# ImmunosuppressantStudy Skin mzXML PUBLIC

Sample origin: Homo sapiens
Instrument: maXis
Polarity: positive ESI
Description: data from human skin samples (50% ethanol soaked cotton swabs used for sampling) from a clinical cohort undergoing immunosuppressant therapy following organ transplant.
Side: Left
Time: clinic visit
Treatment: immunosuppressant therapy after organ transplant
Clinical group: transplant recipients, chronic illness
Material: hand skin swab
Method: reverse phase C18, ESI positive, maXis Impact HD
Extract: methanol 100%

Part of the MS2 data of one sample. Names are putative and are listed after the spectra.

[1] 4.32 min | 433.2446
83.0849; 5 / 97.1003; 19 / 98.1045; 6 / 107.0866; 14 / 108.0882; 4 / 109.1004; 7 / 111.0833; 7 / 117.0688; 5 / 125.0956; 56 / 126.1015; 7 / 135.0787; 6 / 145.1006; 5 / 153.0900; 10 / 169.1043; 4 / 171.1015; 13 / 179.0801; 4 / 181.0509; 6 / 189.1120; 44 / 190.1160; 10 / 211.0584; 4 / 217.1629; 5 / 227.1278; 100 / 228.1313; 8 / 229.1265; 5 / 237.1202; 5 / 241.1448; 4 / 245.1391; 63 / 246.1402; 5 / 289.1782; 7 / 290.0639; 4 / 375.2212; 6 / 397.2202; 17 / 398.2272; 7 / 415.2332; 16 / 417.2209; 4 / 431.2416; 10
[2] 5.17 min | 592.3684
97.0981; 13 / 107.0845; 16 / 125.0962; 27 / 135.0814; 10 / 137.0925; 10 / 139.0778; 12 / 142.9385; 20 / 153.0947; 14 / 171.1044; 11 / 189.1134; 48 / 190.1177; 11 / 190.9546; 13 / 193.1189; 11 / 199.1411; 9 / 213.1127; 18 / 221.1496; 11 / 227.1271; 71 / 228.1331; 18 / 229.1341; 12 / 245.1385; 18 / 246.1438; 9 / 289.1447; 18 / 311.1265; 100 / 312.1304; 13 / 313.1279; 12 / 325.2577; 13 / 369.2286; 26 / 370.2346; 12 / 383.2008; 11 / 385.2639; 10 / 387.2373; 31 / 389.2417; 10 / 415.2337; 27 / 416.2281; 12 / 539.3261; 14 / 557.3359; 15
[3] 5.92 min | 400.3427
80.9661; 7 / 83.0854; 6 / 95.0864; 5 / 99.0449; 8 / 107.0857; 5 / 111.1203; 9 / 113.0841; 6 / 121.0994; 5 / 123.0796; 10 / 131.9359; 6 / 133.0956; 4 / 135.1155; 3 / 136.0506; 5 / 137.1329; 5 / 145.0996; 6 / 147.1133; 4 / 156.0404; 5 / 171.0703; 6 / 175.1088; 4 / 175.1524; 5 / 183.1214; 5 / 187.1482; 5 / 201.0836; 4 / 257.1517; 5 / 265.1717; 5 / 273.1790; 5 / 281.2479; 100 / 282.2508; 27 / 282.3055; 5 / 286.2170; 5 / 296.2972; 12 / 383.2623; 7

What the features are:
1 (433.2446): Best ion formula, uncertain: C21H37O9+.
Peak formulas, by exact mass: m/z 415.2332 C21H35O8+; m/z 397.2202 C21H33O7+; m/z 289.1782 C18H25O3+; m/z 245.1391 C12H21O5+; m/z 241.1448 C13H21O4+; m/z 227.1278 C12H19O4+; m/z 189.1120 C9H17O4+; m/z 171.1015 C9H15O3+; m/z 153.0900 C9H13O2+; m/z 145.1006 C11H13+; m/z 125.0956 C8H13O+; m/z 109.1004 C8H13+; m/z 107.0866 C8H11+; m/z 97.1003 C7H13+; m/z 83.0849 C6H11+
2 (592.3684): C29H54NO11+; most likely C29H50O11 as [M+NH4]+. No structure assigned.
Peak formulas, by exact mass: m/z 557.3359 C29H49O10+; m/z 416.2281 C20H34NO8+; m/z 415.2337 C21H35O8+; m/z 387.2373 C20H35O7+; m/z 369.2286 C20H33O6+; m/z 313.1279 C15H21O7+; m/z 311.1265 C19H19O4+; m/z 289.1447 C17H21O4+; m/z 245.1385 C12H21O5+; m/z 227.1271 C12H19O4+; m/z 213.1127 C11H17O4+; m/z 189.1134 C9H17O4+; m/z 171.1044 C12H13N+•; m/z 135.0814 C9H11O+; m/z 125.0962 C8H13O+
3 (400.3427): Ion formula C23H46NO4+; adduct and structure open.
Structure candidates, most likely first: 2-[(3S)-3-acetyloxyhexadecanoyl]oxyethyl-trimethylazanium, CCCCCCCCCCCCCC(CC(=O)OCC[N+](C)(C)C)OC(C)=O as [M]+, p=39%; CCCCCCC=CCCCCCCCC(=O)OCC[N+](C)(CCO)CCO as [M]+, p=9%; oxolan-2-ylmethyl (Z,12R)-12-hydroxyoctadec-9-enoate, CCCCCCC(O)CC=CCCCCCCCC(=O)OCC1CCCO1 as [M+NH4]+, p=4%; 2-(12-acetyloxyhexadecanoyloxy)ethyl-trimethylazanium, CCCCC(CCCCCCCCCCC(=O)OCC[N+](C)(C)C)OC(C)=O as [M]+, p=3%; not listed, p=45%
Peak formulas, by exact mass: m/z 281.2479 C18H33O2+; m/z 187.1482 C14H19+; m/z 137.1329 C10H17+; m/z 123.0796 C8H11O+; m/z 107.0857 C8H11+; m/z 99.0449 C5H7O2+; m/z 95.0864 C7H11+; m/z 83.0854 C6H11+
